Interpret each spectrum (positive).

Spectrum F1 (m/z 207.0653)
# TOP (above 60% of base peak)
91.0538 [C7H7+] 119.0487 [C8H7O+]
# HIGH (25-60%)
147.0436 [C9H7O2+] 149.0232 [C8H5O3+]
# MID (5-25%)
105.0696 [C8H9+] 164.0464 [C9H8O3+•] 192.0417 [C10H8O4+•] 119.0852 [C9H11+] 146.0359 [C9H6O2+•] 174.0310 [C10H6O3+•] 132.0203 175.0389 [C10H7O3+] 133.1008 179.0694 [C10H11O3+] 135.0438 [C8H7O2+] 157.0393 147.1167 151.0754 [C9H11O2+] 118.0405 122.0366 95.0848 163.9982
Interpretation: Ion formula C11H11O4+; adduct and structure open. (p = 1.00). RT 10.3 min.

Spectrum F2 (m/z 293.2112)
# TOP (above 60% of base peak)
151.1114 [C10H15O+]
# MID (5-25%)
85.0281 [C4H5O2+] 95.0851 [C7H11+] 95.0488 [C6H7O+] 233.0594 177.1271 [C12H17O+] 278.0594 159.1163 [C12H15+] 121.1010 [C9H13+] 81.0333 [C5H5O+]
Interpretation: Ion formula C18H29O3+; adduct and structure open. (p = 0.98). RT 10.4 min.

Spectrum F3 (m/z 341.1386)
# TOP (above 60% of base peak)
137.0593 [C8H9O2+]
# HIGH (25-60%)
251.1065 [C17H15O2+] 175.0751 [C11H11O2+] 219.0802 [C16H11O+]
# MID (5-25%)
231.0805 [C17H11O+] 187.0754 [C12H11O2+] 199.0752 [C13H11O2+] 191.0850 [C15H11+] 259.0752 [C18H11O2+] 279.1017 [C18H15O3+] 291.1010 [C19H15O3+] 161.0594 [C10H9O2+] 203.0853 [C16H11+] 247.0748 [C17H11O2+] 277.0865 276.0798 147.0803 [C10H11O+] 133.0640 [C9H9O+] 236.0831 263.1063 [C18H15O2+] 292.1108 248.0840
Interpretation: Ion formula C20H21O5+; adduct and structure open. (p = 1.00). RT 10.4 min.
Chance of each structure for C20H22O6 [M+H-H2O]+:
- Dehydrodiconiferyl alcohol, COc1cc(C2Oc3c(OC)cc(C=CCO)cc3C2CO)ccc1O: 10%
- COc1cc(C2Oc3cc(C=CCO)cc(OC)c3C2CO)ccc1O: 3%
- something else: 87%

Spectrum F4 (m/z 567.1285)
# TOP (above 60% of base peak)
518.0994 [C31H18O8+•]
# HIGH (25-60%)
549.1185 519.1074 [C31H19O8+] 413.0652 [C24H13O7+]
# MID (5-25%)
447.1077 521.1232 490.1042 [C30H18O7+•] 503.0778 419.1123 [C24H19O7+] 428.0900 415.0824 385.0718 267.0647 [C16H11O4+] 534.0947 475.0819 504.0850
# LOW (below 5%)
517.0927 489.0967 [C30H17O7+] 449.1036
Interpretation: C32H23O10+; most likely C32H22O10 as [M+H]+. No structure assigned. (p = 0.94). RT 10.4 min.

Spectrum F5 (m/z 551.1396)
# TOP (above 60% of base peak)
303.0862 [C16H15O6+]
# HIGH (25-60%)
153.0177 [C7H5O4+] 171.0284 [C7H7O5+]
# MID (5-25%)
533.0887 177.0542 [C10H9O3+] 179.0337 [C9H7O4+] 151.0763 285.0764 403.0834 209.1528 [C13H21O2+] 245.1740 503.9369 384.9897 232.1706 365.0989
Interpretation: C25H27O14+; most likely C25H26O14 as [M+H]+. No structure assigned. (p = 0.97). RT 10.5 min.
Chance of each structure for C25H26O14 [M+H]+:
- COc1ccc(C2CC(=O)c3c(O)cc(OC4OC(COC(=O)CC(=O)O)C(O)C(O)C4O)cc3O2)cc1O (in silico): 19%
- something else: 81%

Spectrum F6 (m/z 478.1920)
# TOP (above 60% of base peak)
217.1220 [C14H17O2+] 235.1326 [C14H19O3+]
# HIGH (25-60%)
189.1272 [C13H17O+] 199.1114 [C14H15O+] 207.1377 [C13H19O2+]
# MID (5-25%)
147.1165 [C11H15+] 171.1165 [C13H15+] 175.1115 [C12H15O+] 121.0645 [C8H9O+] 93.0696 [C7H9+] 157.1009 [C12H13+] 135.0800 [C9H11O+] 109.0645 [C7H9O+] 173.0958 [C12H13O+] 107.0853 [C8H11+] 253.1433 [C14H21O4+] 137.0957 [C9H13O+] 127.0751 [C7H11O2+] 161.1322 [C12H17+] 99.0437 [C5H7O2+]
# LOW (below 5%)
193.1221 [C12H17O2+] 145.1009 [C11H13+]
Interpretation: Best ion formula, uncertain: C20H32NO12+. (p = 0.73). RT 10.5 min.

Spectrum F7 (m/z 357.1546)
# TOP (above 60% of base peak)
217.1221 [C14H17O2+] 147.1164 [C11H15+] 199.1114 [C14H15O+] 189.1271 [C13H17O+]
# HIGH (25-60%)
93.0694 [C7H9+] 171.1164 [C13H15+] 121.0642 [C8H9O+] 157.1008 [C12H13+] 175.1114 [C12H15O+] 127.0748 [C7H11O2+] 109.0643 [C7H9O+] 235.1330 [C14H19O3+] 135.0798 [C9H11O+] 99.0435 [C5H7O2+] 107.0849 [C8H11+] 207.1377 [C13H19O2+] 81.0694 [C6H9+]
# MID (5-25%)
173.0957 [C12H13O+] 145.1008 [C11H13+] 161.1320 [C12H17+] 105.0694 [C8H9+] 143.0852 [C11H11+]
Interpretation: C17H25O8+; most likely C17H24O8 as [M+H]+. No structure assigned. (p = 0.81). RT 10.5 min.

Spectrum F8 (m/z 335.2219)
# TOP (above 60% of base peak)
271.2057 [C19H27O+] 289.2160 [C19H29O2+]
# HIGH (25-60%)
253.1949 [C19H25+] 121.1007 [C9H13+] 147.1164 [C11H15+]
# MID (5-25%)
135.1162 [C10H15+] 189.1271 [C13H17O+] 175.1113 [C12H15O+] 243.2104 [C18H27+] 179.1063 [C11H15O2+] 243.1744 [C17H23O+] 93.0695 [C7H9+] 109.1005 [C8H13+] 161.1321 [C12H17+] 193.1222 [C12H17O2+] 165.0906 [C10H13O2+] 207.1373 [C13H19O2+] 165.1264 [C11H17O+] 149.0964 [C10H13O+] 197.1323 145.1007 [C11H13+] 97.1008 [C7H13+]
Interpretation: C20H31O4+; most likely C20H30O4 as [M+H]+. No structure assigned. (p = 0.91). RT 10.5 min.
Chance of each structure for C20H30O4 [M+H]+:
- C=CC1(C)CC(O)C2(CCC3C(C)(C(=O)O)CCCC3(C)C2=O)C1: 11%
- 8alpha-8-Hydroxy-12-oxo-13-abieten-18-oic acid, CC(C)C1=CC2(O)CCC3C(C)(C(=O)O)CCCC3(C)C2CC1=O: 5%
- CC1C(=O)C23CCC4C(C)(C(=O)O)CCCC4(C)C2(O)CCC1C3: 4%
- something else: 80%

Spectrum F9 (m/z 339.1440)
# TOP (above 60% of base peak)
121.0644 [C8H9O+] 199.1114 [C14H15O+] 171.1165 [C13H15+] 109.0643 [C7H9O+] 175.1113 [C12H15O+]
# HIGH (25-60%)
157.1008 [C12H13+] 81.0695 [C6H9+] 189.1272 [C13H17O+] 217.1220 [C14H17O2+] 135.0437 [C8H7O2+] 143.0852 [C11H11+] 135.0800 [C9H11O+] 147.1164 [C11H15+] 177.0544 [C10H9O3+] 107.0487 [C7H7O+] 147.0800 [C10H11O+] 137.0594 [C8H9O2+] 93.0694 [C7H9+]
# MID (5-25%)
145.1007 [C11H13+] 107.0853 [C8H11+] 181.1006 [C14H13+] 127.0748 [C7H11O2+]
Interpretation: C17H23O7+; most likely C17H22O7 as [M+H]+. No structure assigned. (p = 0.85). RT 10.6 min.

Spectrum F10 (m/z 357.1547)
# TOP (above 60% of base peak)
217.1221 [C14H17O2+] 147.1166 [C11H15+] 199.1114 [C14H15O+] 189.1272 [C13H17O+] 171.1166 [C13H15+] 93.0695 [C7H9+]
# HIGH (25-60%)
157.1009 [C12H13+] 121.0644 [C8H9O+] 175.1115 [C12H15O+] 109.0644 [C7H9O+] 235.1325 [C14H19O3+] 135.0800 [C9H11O+] 207.1379 [C13H19O2+] 107.0849 [C8H11+] 127.0748 [C7H11O2+] 119.0851 [C9H11+] 99.0438 [C5H7O2+]
# MID (5-25%)
173.0961 [C12H13O+] 145.1010 [C11H13+] 161.1323 [C12H17+] 105.0694 [C8H9+] 81.0695 [C6H9+]
Interpretation: C17H25O8+; most likely C17H24O8 as [M+H]+. No structure assigned. (p = 0.81). RT 10.6 min.

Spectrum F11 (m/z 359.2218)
# TOP (above 60% of base peak)
169.0493 [C8H9O4+]
# MID (5-25%)
93.0694 [C7H9+] 107.0851 [C8H11+] 121.1009 [C9H13+] 121.0278 [C7H5O2+] 141.0547 [C7H9O3+] 137.0591 [C8H9O2+] 123.0441 [C7H7O2+] 135.1167 [C10H15+] 299.0910 105.0694 [C8H9+] 119.0854 [C9H11+] 153.0544 [C8H9O3+] 95.0486 [C6H7O+] 161.0606
Interpretation: Ion formula C22H31O4+; adduct and structure open. (p = 1.00). RT 10.6 min.

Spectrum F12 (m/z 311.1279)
# TOP (above 60% of base peak)
219.0802 [C16H11O+] 251.1066 [C17H15O2+] 137.0592 [C8H9O2+]
# HIGH (25-60%)
191.0853 [C15H11+] 247.0748 [C17H11O2+]
# MID (5-25%)
236.0830 [C16H12O2+•] 279.1015 [C18H15O3+] 281.0811 218.0726 [C16H10O+•] 296.1050 264.0785 187.0748 [C12H11O2+] 220.0882 [C16H12O+•] 155.0486 [C11H7O+] 95.0851 [C7H11+] 311.1264 [C19H19O4+ precursor] 81.0696 [C6H9+] 133.0644 [C9H9O+] 159.0803 [C11H11O+] 253.0856 [C16H13O3+] 233.0952 [C17H13O+] 190.0776
Interpretation: Ion formula C19H19O4+; adduct and structure open. (p = 1.00). RT 10.7 min.

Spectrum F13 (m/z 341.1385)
# TOP (above 60% of base peak)
137.0593 [C8H9O2+]
# HIGH (25-60%)
175.0750 [C11H11O2+] 251.1066 [C17H15O2+] 219.0802 [C16H11O+]
# MID (5-25%)
231.0803 [C17H11O+] 161.0593 [C10H9O2+] 263.1070 199.0753 [C13H11O2+] 248.0830 [C17H12O2+•] 247.0753 [C17H11O2+] 281.0806 [C17H13O4+] 291.1013 [C19H15O3+] 187.0751 [C12H11O2+] 259.0752 [C18H11O2+] 277.0855 [C18H13O3+] 191.0853 [C15H11+] 279.1021 133.0644 [C9H9O+] 203.0854 [C16H11+] 276.0783 292.1089 260.0828
Interpretation: Ion formula C20H21O5+; adduct and structure open. (p = 1.00). RT 10.7 min.

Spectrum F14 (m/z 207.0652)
# TOP (above 60% of base peak)
91.0538 [C7H7+] 119.0487 [C8H7O+]
# HIGH (25-60%)
147.0437 [C9H7O2+]
# MID (5-25%)
149.0230 [C8H5O3+] 192.0414 [C10H8O4+•] 146.0359 [C9H6O2+•] 132.0201 135.0433 [C8H7O2+] 157.0394 164.0462 [C9H8O3+•] 174.0309 175.0384 [C10H7O3+] 179.0701 [C10H11O3+] 118.0409 136.0514 115.9635
# LOW (below 5%)
123.0803 [C8H11O+] 105.0696 [C8H9+] 104.0253 177.0183 [C9H5O4+]
Interpretation: Ion formula C11H11O4+; adduct and structure open. Class: Cinnamic acids and derivatives. (p = 1.00). RT 10.7 min.

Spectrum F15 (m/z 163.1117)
# TOP (above 60% of base peak)
163.1114 [C11H15O+ precursor]
# HIGH (25-60%)
148.0878 [C10H12O+•]
# MID (5-25%)
147.0801 [C10H11O+] 103.0538 [C8H7+] 116.9658 107.0849 [C8H11+] 133.0644 [C9H9O+] 91.0539 [C7H7+] 93.0696 [C7H9+] 148.1010 105.0694 [C8H9+] 95.0490 [C6H7O+] 107.0491 [C7H7O+] 135.0798 [C9H11O+] 117.0689 [C9H9+]
# LOW (below 5%)
119.8521 81.0693 [C6H9+] 130.0774 139.9836
Interpretation: Ion formula C11H15O+; adduct and structure open. (p = 1.00). RT 10.7 min.

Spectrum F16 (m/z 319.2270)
# TOP (above 60% of base peak)
255.2107 [C19H27+] 273.2212 [C19H29O+]
# MID (5-25%)
147.1164 [C11H15+] 199.1477 [C15H19+] 173.1319 [C13H17+] 159.1167 [C12H15+] 161.1320 [C12H17+] 217.1587 [C15H21O+] 191.1429 [C13H19O+] 135.1167 [C10H15+] 283.2059 213.1633 [C16H21+] 185.1324 [C14H17+] 133.1007 [C10H13+] 145.1012 [C11H13+] 121.1012 [C9H13+] 107.0855 [C8H11+] 95.0851 [C7H11+] 301.2161 [C20H29O2+] 131.0854 [C10H11+] 119.0850 [C9H11+] 105.0696 [C8H9+]
Interpretation: Ion formula C20H31O3+; adduct and structure open. (p = 1.00). RT 10.8 min.

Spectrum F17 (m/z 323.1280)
# TOP (above 60% of base peak)
231.0804 [C17H11O+] 291.1016 [C19H15O3+] 260.0832 [C18H12O2+•] 259.0752 [C18H11O2+]
# HIGH (25-60%)
263.1063 [C18H15O2+] 248.0830 [C17H12O2+•] 276.0783 161.0596 [C10H9O2+] 203.0847 [C16H11+]
# MID (5-25%)
137.0593 [C8H9O2+] 232.0882 [C17H12O+•] 308.1061 220.0887 133.0648 [C9H9O+] 199.0764 105.0699 [C8H9+] 293.0814 277.0863 262.0984 202.0771 133.1011 [C10H13+] 258.0670
Interpretation: Ion formula C20H19O4+; adduct and structure open. (p = 1.00). RT 10.9 min.

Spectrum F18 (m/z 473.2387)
# TOP (above 60% of base peak)
135.1164 [C10H15+] 175.1479 [C13H19+] 193.1584 [C13H21O+] 109.1008 [C8H13+]
# HIGH (25-60%)
119.0851 [C9H11+]
# MID (5-25%)
211.1691 [C13H23O2+] 133.1006 [C10H13+] 151.1477 [C11H19+] 137.0955 [C9H13O+] 119.0337 [C4H7O4+] 95.0851 [C7H11+] 121.1008 [C9H13+] 149.1322 [C11H17+] 123.0802 [C8H11O+] 107.0852 [C8H11+] 411.4443 123.1166 [C9H15+] 283.1141 147.1170 [C11H15+]
# LOW (below 5%)
134.1291
Interpretation: Ion formula C23H37O10+; adduct and structure open. (p = 0.99). RT 10.9 min.

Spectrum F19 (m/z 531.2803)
# TOP (above 60% of base peak)
141.0546 [C7H9O3+] 135.1167 [C10H15+] 193.1587 [C13H21O+]
# HIGH (25-60%)
109.1011 [C8H13+] 175.1482 [C13H19+] 117.0545 [C5H9O3+] 211.1693 [C13H23O2+]
# MID (5-25%)
119.0854 [C9H11+] 137.0960 [C9H13O+] 127.0389 [C6H7O3+] 133.1011 [C10H13+] 109.0283 [C6H5O2+] 159.0651 [C7H11O4+] 95.0853 [C7H11+] 151.1481 [C11H19+] 113.0595 [C6H9O2+] 123.0803 [C8H11O+] 121.1010 [C9H13+] 107.0854 [C8H11+] 149.1322 [C11H17+] 151.1117 [C10H15O+] 165.1638 [C12H21+]
Interpretation: Ion formula C26H43O11+; adduct and structure open. (p = 0.99). RT 11.0 min.

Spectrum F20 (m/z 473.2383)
# TOP (above 60% of base peak)
135.1163 [C10H15+] 175.1479 [C13H19+] 193.1583 [C13H21O+]
# HIGH (25-60%)
109.1006 [C8H13+]
# MID (5-25%)
137.0955 [C9H13O+] 95.0851 [C7H11+] 119.0850 [C9H11+] 211.1695 [C13H23O2+] 133.1009 [C10H13+] 119.0335 [C4H7O4+] 151.1482 [C11H19+] 149.1320 [C11H17+] 107.0852 [C8H11+] 151.1107 [C10H15O+] 123.1166 [C9H15+] 123.0803 [C8H11O+] 195.8774 109.0647 [C7H9O+] 433.3573 120.8858 352.8842
# LOW (below 5%)
140.1136
Interpretation: Ion formula C23H37O10+; adduct and structure open. Class: Fatty Acyls. (p = 0.99). RT 11.0 min.

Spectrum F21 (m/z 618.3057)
# TOP (above 60% of base peak)
213.0907
# HIGH (25-60%)
185.0958 [C13H13O+]
# MID (5-25%)
157.1009 [C12H13+] 187.1111 [C13H15O+] 169.1012 [C13H13+] 159.0804 [C11H11O+] 231.1026 159.1157 [C12H15+] 195.0807 [C14H11O+] 167.0838 [C5H15N2O2S+] 209.1533 [C13H21O2+] 121.0642 [C8H9O+]
# LOW (below 5%)
321.0391 146.0733 [C5H12N3S+] 127.0366 375.1421 [C12H27N2O9S+] 145.0642 [C10H9O+] 168.1845 279.8437 271.1089 389.1241
Interpretation: Ion formula C28H48N3O10S+; adduct and structure open. This ion alone may not settle the call. (p = 0.91). RT 11.0 min.

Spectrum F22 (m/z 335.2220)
# TOP (above 60% of base peak)
271.2057 [C19H27O+] 289.2163 [C19H29O2+]
# HIGH (25-60%)
253.1951 [C19H25+]
# MID (5-25%)
121.1003 [C9H13+] 147.1167 [C11H15+] 135.1163 [C10H15+] 179.1066 [C11H15O2+] 175.1114 [C12H15O+] 243.1743 [C17H23O+] 243.2115 189.1277 [C13H17O+] 161.1324 [C12H17+] 163.1114 [C11H15O+] 109.1009 [C8H13+] 93.0695 [C7H9+] 197.1330 193.1228 119.0852 [C9H11+] 165.0900 [C10H13O2+] 97.1009 [C7H13+] 187.1109 [C13H15O+] 159.1158 [C12H15+]
Interpretation: C20H31O4+; most likely C20H30O4 as [M+H]+. No structure assigned. (p = 0.90). RT 11.0 min.
Chance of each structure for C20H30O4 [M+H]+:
- C=CC1(C)CC(O)C2(CCC3C(C)(C(=O)O)CCCC3(C)C2=O)C1: 11%
- 8alpha-8-Hydroxy-12-oxo-13-abieten-18-oic acid, CC(C)C1=CC2(O)CCC3C(C)(C(=O)O)CCCC3(C)C2CC1=O: 5%
- CC1C(=O)C23CCC4C(C)(C(=O)O)CCCC4(C)C2(O)CCC1C3: 4%
- something else: 80%

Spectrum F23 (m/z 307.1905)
# TOP (above 60% of base peak)
107.0487 [C7H7O+] 165.0907 [C10H13O2+]
# HIGH (25-60%)
121.0644 [C8H9O+] 95.0488 [C6H7O+] 109.0642 [C7H9O+]
# MID (5-25%)
81.0331 [C5H5O+] 175.1114 [C12H15O+] 93.0696 [C7H9+] 133.0643 [C9H9O+] 131.0856 [C10H11+] 129.0694 [C10H9+] 95.0850 [C7H11+] 157.1008 [C12H13+] 217.1224 [C14H17O2+] 135.0806 [C9H11O+] 91.0538 [C7H7+] 113.0593 [C6H9O2+] 199.1123 85.0282 [C4H5O2+] 159.0805 [C11H11O+] 189.1265 [C13H17O+] 147.0800 [C10H11O+]
Interpretation: Ion formula C18H27O4+; adduct and structure open. (p = 0.98). RT 11.1 min.

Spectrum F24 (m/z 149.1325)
# TOP (above 60% of base peak)
81.0695 [C6H9+] 93.0695 [C7H9+] 107.0851 [C8H11+]
# HIGH (25-60%)
91.0538 [C7H7+] 95.0487 95.0850 [C7H11+]
# MID (5-25%)
121.1007 [C9H13+] 105.0695 [C8H9+] 107.0488 149.1321 [C11H17+ precursor] 105.0443 109.0643
# LOW (below 5%)
121.0282
Interpretation: Ion formula C11H17+; adduct and structure open. (p = 1.00). RT 11.5 min.

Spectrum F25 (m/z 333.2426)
# TOP (above 60% of base peak)
97.0644 [C6H9O+] 109.0644 [C7H9O+]
# HIGH (25-60%)
201.1634 [C15H21+] 297.2225
# MID (5-25%)
253.1946 [C19H25+] 271.2056 [C19H27O+] 173.1321 [C13H17+] 159.1166 [C12H15+] 187.1474 [C14H19+] 175.1481 [C13H19+] 145.1007 [C11H13+] 333.2436 [C21H33O3+ precursor] 147.1166 [C11H15+] 279.2108 [C21H27+] 133.1013 [C10H13+] 171.1166 [C13H15+] 189.1636 [C14H21+] 213.1626 [C16H21+] 185.1318 [C14H17+] 121.1005 [C9H13+] 119.0851 [C9H11+] 95.0852 [C7H11+]
Interpretation: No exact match. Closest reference: 17alpha-hydroxyprogesterone, CC(=O)C1(O)CCC2C3CC=C4CC(=O)CCC4(C)C3CCC21C ([M+H]+ 331.2268), shifted by +2.0157 (+H2). Likely C21H32O3, observed as [M+H]+. Treat the relationship as a lead only. RT 11.6 min.

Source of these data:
Sample origin: Sorghum bicolor
Mass spectrometer: Orbitrap Fusion
Sample: material: root; method: HSS T3 reversed-phase LC, positive ESI, Orbitrap Fusion; strain: accession PI56
Title: Sorghum Root Metabolomics
